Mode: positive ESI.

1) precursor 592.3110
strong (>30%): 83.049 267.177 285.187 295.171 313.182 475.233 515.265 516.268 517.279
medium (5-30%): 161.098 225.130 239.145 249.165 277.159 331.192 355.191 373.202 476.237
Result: The ion is C31H46NO10+. Elutes at 8.1 min.
Peak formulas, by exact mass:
  m/z 83.049 C5H7O+
  m/z 225.130 C9H21O6+
  m/z 239.145 C17H19O+
  m/z 249.165 C19H21+
  m/z 277.159 C20H21O+
  m/z 285.187 C19H25O2+
  m/z 331.192 C20H27O4+
  m/z 475.233 C26H35O8+ (loss of C5H11NO2)
  m/z 515.265 C29H39O8+ (loss of C2H7NO2)
  m/z 517.279 C29H41O8+ (loss of C2H5NO2)

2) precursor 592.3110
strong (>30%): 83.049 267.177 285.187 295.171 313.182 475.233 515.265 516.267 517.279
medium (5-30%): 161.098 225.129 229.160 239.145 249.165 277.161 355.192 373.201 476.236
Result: The ion is C31H46NO10+. Elutes at 8.1 min.
Peak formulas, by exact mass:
  m/z 83.049 C5H7O+
  m/z 225.129 C16H17O+
  m/z 229.160 C16H21O+
  m/z 239.145 C17H19O+
  m/z 249.165 C19H21+
  m/z 277.161 C20H21O+
  m/z 285.187 C19H25O2+
  m/z 373.201 C22H29O5+
  m/z 475.233 C26H35O8+ (loss of C5H11NO2)
  m/z 515.265 C29H39O8+ (loss of C2H7NO2)
  m/z 517.279 C29H41O8+ (loss of C2H5NO2)

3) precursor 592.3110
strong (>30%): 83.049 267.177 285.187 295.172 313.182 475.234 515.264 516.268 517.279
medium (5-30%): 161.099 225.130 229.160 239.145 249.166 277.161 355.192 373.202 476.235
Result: The ion is C31H46NO10+. Elutes at 8.1 min.
Peak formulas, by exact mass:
  m/z 83.049 C5H7O+
  m/z 225.130 C9H21O6+
  m/z 229.160 C16H21O+
  m/z 239.145 C17H19O+
  m/z 249.166 C12H25O5+
  m/z 285.187 C19H25O2+
  m/z 475.234 C26H35O8+ (loss of C5H11NO2)
  m/z 515.264 C29H39O8+ (loss of C2H7NO2)
  m/z 517.279 C29H41O8+ (loss of C2H5NO2)

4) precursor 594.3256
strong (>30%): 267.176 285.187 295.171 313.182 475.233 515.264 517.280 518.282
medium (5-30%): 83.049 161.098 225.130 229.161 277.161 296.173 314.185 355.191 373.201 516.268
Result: The ion is C31H48NO10+. Likely class: Prenol lipids. Elutes at 8.1 min.
Peak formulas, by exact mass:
  m/z 83.049 C5H7O+
  m/z 225.130 C16H17O+
  m/z 229.161 C16H21O+
  m/z 267.176 C19H23O+
  m/z 285.187 C19H25O2+
  m/z 355.191 C22H27O4+
  m/z 373.201 C22H29O5+
  m/z 475.233 C26H35O8+ (loss of C5H13NO2)
  m/z 515.264 C29H39O8+ (loss of C2H9NO2)
  m/z 517.280 C29H41O8+ (loss of C2H7NO2)

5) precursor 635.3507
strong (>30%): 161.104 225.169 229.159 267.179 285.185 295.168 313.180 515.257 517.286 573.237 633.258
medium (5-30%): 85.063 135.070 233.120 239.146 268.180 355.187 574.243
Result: The ion is C33H51N2O10+. Another ion of the same compound would help confirm this. Elutes at 8.1 min.
Peak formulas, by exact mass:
  m/z 229.159 C16H21O+
  m/z 239.146 C10H23O6+
  m/z 267.179 C12H27O6+
  m/z 285.185 C19H25O2+
  m/z 313.180 C20H25O3+
  m/z 517.286 C28H41N2O7+ (loss of C5H10O3)

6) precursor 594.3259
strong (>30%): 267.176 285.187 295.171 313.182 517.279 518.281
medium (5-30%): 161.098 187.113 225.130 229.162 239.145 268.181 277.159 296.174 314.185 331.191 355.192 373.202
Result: The ion is C31H48NO10+. Likely class: Prenol lipids. Elutes at 8.1 min.
Peak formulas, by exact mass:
  m/z 187.113 C13H15O+
  m/z 239.145 C17H19O+
  m/z 267.176 C19H23O+
  m/z 277.159 C20H21O+
  m/z 285.187 C19H25O2+
  m/z 295.171 C20H23O2+
  m/z 331.191 C20H27O4+
  m/z 517.279 C29H41O8+ (loss of C2H7NO2)

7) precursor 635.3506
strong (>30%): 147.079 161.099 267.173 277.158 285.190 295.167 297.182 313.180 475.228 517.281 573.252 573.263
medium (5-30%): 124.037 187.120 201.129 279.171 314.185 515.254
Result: Unknown. Elutes at 8.1 min.

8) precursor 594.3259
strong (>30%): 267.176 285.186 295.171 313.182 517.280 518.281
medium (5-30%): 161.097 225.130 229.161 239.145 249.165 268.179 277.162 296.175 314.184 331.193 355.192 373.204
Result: The ion is C31H48NO10+. Likely class: Prenol lipids. Elutes at 8.1 min.
Peak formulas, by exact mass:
  m/z 161.097 C11H13O+
  m/z 225.130 C9H21O6+
  m/z 229.161 C16H21O+
  m/z 239.145 C17H19O+
  m/z 249.165 C19H21+
  m/z 267.176 C19H23O+
  m/z 277.162 C13H25O6+
  m/z 285.186 C19H25O2+
  m/z 331.193 C20H27O4+
  m/z 517.280 C29H41O8+ (loss of C2H7NO2)

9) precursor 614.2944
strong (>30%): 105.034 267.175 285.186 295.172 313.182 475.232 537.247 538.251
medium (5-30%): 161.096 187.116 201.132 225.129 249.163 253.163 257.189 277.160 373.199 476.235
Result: The ion is C33H44NO10+. Elutes at 8.1 min.
Peak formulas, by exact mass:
  m/z 105.034 C7H5O+
  m/z 161.096 C11H13O+
  m/z 225.129 C16H17O+
  m/z 249.163 C19H21+
  m/z 253.163 C11H25O6+
  m/z 257.189 C18H25O+
  m/z 267.175 C19H23O+
  m/z 277.160 C20H21O+
  m/z 285.186 C19H25O2+
  m/z 373.199 C22H29O5+
  m/z 475.232 C26H35O8+ (loss of C7H9NO2)
  m/z 537.247 C31H37O8+ (loss of C2H7NO2)

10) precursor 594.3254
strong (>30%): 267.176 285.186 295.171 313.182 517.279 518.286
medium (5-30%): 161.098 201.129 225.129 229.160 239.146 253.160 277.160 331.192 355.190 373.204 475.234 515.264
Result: The ion is C31H48NO10+. Likely class: Prenol lipids. Elutes at 8.1 min.
Peak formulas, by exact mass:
  m/z 201.129 C14H17O+
  m/z 225.129 C16H17O+
  m/z 229.160 C16H21O+
  m/z 239.146 C10H23O6+
  m/z 253.160 C18H21O+
  m/z 267.176 C19H23O+
  m/z 277.160 C20H21O+
  m/z 285.186 C19H25O2+
  m/z 331.192 C20H27O4+
  m/z 355.190 C22H27O4+
  m/z 475.234 C26H35O8+ (loss of C5H13NO2)
  m/z 515.264 C29H39O8+ (loss of C2H9NO2)
  m/z 517.279 C29H41O8+ (loss of C2H7NO2)

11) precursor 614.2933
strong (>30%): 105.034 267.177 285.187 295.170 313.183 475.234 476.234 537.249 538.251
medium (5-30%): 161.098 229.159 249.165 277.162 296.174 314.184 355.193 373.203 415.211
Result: The ion is C33H44NO10+. Likely class: Prenol lipids. Elutes at 8.2 min.
Peak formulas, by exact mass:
  m/z 105.034 C7H5O+
  m/z 229.159 C16H21O+
  m/z 249.165 C19H21+
  m/z 277.162 C13H25O6+
  m/z 285.187 C19H25O2+
  m/z 295.170 C20H23O2+
  m/z 415.211 C24H31O6+ (loss of C9H13NO4)
  m/z 475.234 C26H35O8+ (loss of C7H9NO2)
  m/z 537.249 C31H37O8+ (loss of C2H7NO2)

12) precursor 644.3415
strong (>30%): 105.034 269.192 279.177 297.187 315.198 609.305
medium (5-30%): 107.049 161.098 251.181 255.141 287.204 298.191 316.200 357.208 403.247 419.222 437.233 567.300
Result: The ion is C35H50NO10+. Elutes at 8.2 min.
Peak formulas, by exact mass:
  m/z 105.034 C7H5O+
  m/z 107.049 C7H7O+
  m/z 161.098 C11H13O+
  m/z 251.181 C19H23+
  m/z 255.141 C10H23O7+
  m/z 269.192 C19H25O+
  m/z 403.247 C24H35O5+
  m/z 567.300 C33H43O8+ (loss of C2H7NO2)
  m/z 609.305 C35H45O9+ (loss of H2O + NH3)

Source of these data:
MS platform: Maxis II q-TOF
Preparation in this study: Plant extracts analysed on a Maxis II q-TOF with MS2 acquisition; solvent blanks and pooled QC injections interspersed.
Run type: pooled QC
Title: Various plant parts
Keywords: Euphorbia, LC-MS
